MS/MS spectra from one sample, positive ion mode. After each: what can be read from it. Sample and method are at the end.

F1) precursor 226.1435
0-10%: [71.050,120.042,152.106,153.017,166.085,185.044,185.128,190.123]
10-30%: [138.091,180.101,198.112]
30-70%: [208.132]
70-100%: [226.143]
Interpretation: Peaks explained: 208.132 C12H18NO2+, 198.112 C10H16NO3+, 180.101 C10H14NO2+, 152.106 C9H14NO+, 138.091 C8H12NO+, 71.050 C4H7O+. Ion C12H20NO3+, likely [M+H]+ of C12H19NO3; structure open. RT = 22.8 min

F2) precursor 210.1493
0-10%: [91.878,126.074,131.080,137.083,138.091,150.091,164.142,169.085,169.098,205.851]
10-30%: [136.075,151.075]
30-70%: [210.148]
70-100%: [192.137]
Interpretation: Fragments: 192.137 C12H18NO+, 151.075 C9H11O2+, 138.091 C8H12NO+, 136.075 C8H10NO+. Ion C12H20NO2+, likely [M+H]+ of C12H19NO2; structure open. RT = 22.8 min

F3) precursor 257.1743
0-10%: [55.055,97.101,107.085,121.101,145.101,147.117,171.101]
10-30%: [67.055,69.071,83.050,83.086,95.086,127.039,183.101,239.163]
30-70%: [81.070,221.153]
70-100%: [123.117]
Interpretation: Fragments: 221.153 C14H21O2+, 127.039 C6H7O3+, 123.117 C9H15+, 81.070 C6H9+. Ion C14H25O4+, likely [M+H]+ of C14H24O4; structure open. RT = 22.8 min

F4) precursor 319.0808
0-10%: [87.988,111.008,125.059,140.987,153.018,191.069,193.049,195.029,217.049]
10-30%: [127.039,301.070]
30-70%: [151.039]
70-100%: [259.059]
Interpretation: Main product ions: 301.070 C16H13O6+, 259.059 C14H11O5+, 193.049 C10H9O4+, 191.069 C11H11O3+, 151.039 C8H7O3+, 127.039 C6H7O3+. Neutral formula C16H14O7 ([M+H]+); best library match Octoketide 4b, SMILES Cc1cc(O)cc2c1C(=O)CC(O)(Cc1cc(=O)cc(O)o1)O2. (Organoheterocyclic compounds / Benzopyrans). RT = 22.8 min

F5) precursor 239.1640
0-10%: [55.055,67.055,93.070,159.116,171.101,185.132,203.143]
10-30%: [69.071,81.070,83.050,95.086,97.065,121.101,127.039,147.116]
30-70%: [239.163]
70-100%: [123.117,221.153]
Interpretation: Assigned ions: 221.153 C14H21O2+, 127.039 C6H7O3+, 123.117 C9H15+, 83.050 C5H7O+, 81.070 C6H9+, 69.071 C5H9+. The ion is C14H23O3+. RT = 22.8 min

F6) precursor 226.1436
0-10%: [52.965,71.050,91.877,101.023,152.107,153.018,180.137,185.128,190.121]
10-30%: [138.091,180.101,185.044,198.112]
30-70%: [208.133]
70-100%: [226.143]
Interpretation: Main product ions: 208.133 C12H18NO2+, 198.112 C10H16NO3+, 190.121 C12H16NO+, 180.101 C10H14NO2+, 152.107 C9H14NO+, 138.091 C8H12NO+. Ion C12H20NO3+, likely [M+H]+ of C12H19NO3; structure open. RT = 22.8 min

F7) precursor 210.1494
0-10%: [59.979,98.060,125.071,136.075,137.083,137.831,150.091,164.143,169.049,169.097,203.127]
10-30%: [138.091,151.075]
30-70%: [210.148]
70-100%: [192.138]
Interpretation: Assigned ions: 192.138 C12H18NO+, 151.075 C9H11O2+, 138.091 C8H12NO+, 136.075 C8H10NO+. Ion C12H20NO2+, likely [M+H]+ of C12H19NO2; structure open. RT = 22.8 min

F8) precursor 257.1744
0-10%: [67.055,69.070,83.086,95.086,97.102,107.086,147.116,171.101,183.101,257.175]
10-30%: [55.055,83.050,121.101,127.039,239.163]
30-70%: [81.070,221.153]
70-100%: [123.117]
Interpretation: Peaks explained: 221.153 C14H21O2+, 123.117 C9H15+. Ion C14H25O4+, likely [M+H]+ of C14H24O4; structure open. RT = 22.8 min

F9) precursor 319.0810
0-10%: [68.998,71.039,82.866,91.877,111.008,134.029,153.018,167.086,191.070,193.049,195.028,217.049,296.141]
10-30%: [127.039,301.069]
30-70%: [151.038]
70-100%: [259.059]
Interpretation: Main product ions: 301.069 C16H13O6+, 259.059 C14H11O5+, 193.049 C10H9O4+, 191.070 C11H11O3+, 151.038 C8H7O3+, 127.039 C6H7O3+. Putatively Octoketide 4b (C16H14O7, [M+H]+): Cc1cc(O)cc2c1C(=O)CC(O)(Cc1cc(=O)cc(O)o1)O2. RT = 22.8 min

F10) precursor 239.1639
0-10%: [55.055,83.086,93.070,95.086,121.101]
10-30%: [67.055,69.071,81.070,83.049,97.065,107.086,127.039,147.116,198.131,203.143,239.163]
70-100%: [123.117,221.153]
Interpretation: The ion is C14H23O3+. RT = 22.8 min

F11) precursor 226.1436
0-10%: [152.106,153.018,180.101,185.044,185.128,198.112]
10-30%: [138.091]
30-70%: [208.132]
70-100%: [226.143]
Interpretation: Fragments: 208.132 C12H18NO2+, 138.091 C8H12NO+. Ion C12H20NO3+, likely [M+H]+ of C12H19NO3; structure open. RT = 22.8 min

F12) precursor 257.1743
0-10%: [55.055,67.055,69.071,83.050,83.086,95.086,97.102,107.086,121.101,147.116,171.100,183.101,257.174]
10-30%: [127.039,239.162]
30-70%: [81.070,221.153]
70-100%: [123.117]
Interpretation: Fragments: 221.153 C14H21O2+, 123.117 C9H15+. Ion C14H25O4+, likely [M+H]+ of C14H24O4; structure open. RT = 22.9 min

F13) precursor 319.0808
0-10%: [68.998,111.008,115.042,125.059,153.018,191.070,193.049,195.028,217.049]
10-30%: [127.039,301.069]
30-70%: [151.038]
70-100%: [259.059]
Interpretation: Peaks explained: 259.059 C14H11O5+, 151.038 C8H7O3+. Neutral formula C16H14O7 ([M+H]+); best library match Octoketide 4b, SMILES C(c1cc(=O)cc(O)o1)C1(O)CC(=O)c2c(C)cc(O)cc2O1. (Organoheterocyclic compounds > Benzopyrans). RT = 22.9 min

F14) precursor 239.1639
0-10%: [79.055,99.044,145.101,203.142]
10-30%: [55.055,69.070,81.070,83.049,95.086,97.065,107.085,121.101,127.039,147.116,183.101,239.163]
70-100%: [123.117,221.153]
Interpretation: Fragment formulas: 221.153 C14H21O2+, 127.039 C6H7O3+, 123.117 C9H15+, 121.101 C9H13+, 95.086 C7H11+, 81.070 C6H9+. The ion is C14H23O3+. RT = 22.9 min

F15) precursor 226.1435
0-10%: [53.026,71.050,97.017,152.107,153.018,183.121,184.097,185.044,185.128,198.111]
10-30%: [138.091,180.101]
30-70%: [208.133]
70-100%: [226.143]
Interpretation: Main product ions: 208.133 C12H18NO2+, 180.101 C10H14NO2+, 138.091 C8H12NO+. Ion C12H20NO3+, likely [M+H]+ of C12H19NO3; structure open. RT = 22.9 min

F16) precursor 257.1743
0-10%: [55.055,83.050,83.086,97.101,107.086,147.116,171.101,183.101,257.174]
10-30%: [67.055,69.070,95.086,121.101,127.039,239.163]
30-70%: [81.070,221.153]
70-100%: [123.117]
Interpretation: Main product ions: 123.117 C9H15+, 81.070 C6H9+. Ion C14H25O4+, likely [M+H]+ of C14H24O4; structure open. RT = 22.9 min

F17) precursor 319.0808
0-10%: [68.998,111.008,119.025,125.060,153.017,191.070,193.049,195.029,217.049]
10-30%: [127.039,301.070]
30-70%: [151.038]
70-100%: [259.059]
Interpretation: Assigned ions: 259.059 C14H11O5+, 151.038 C8H7O3+. [M+H]+ of Octoketide 4b (C16H14O7); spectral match. Cc1cc(O)cc2c1C(=O)CC(O)(Cc1cc(=O)cc(O)o1)O2 Stereochemistry is not determined. RT = 22.9 min

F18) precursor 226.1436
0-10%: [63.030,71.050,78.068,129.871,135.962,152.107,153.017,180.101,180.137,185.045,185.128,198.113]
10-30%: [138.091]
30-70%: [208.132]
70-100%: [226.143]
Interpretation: Ion C12H20NO3+, likely [M+H]+ of C12H19NO3; structure open. RT = 22.9 min

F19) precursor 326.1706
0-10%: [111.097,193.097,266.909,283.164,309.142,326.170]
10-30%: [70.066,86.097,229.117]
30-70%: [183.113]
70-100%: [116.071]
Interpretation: Fragment formulas: 183.113 C9H15N2O2+, 116.071 C5H10NO2+, 86.097 C5H12N+. Ion C15H24N3O5+, likely [M+H]+ of C15H23N3O5; structure open. RT = 22.9 min

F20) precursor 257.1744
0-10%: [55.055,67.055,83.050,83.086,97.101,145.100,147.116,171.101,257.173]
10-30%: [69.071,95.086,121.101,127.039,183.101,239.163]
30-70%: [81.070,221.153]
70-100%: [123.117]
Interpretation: Assigned ions: 123.117 C9H15+, 81.070 C6H9+. Ion C14H25O4+, likely [M+H]+ of C14H24O4; structure open. RT = 22.9 min

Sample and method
Sample origin: Streptomyces coelicolor
Acquired on: Diones UltiMate 3000
Preparation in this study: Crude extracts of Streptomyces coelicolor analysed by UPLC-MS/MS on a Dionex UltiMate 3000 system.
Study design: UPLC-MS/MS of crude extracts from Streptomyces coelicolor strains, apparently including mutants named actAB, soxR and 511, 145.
Title: Streptomyces data August 2019
Accession: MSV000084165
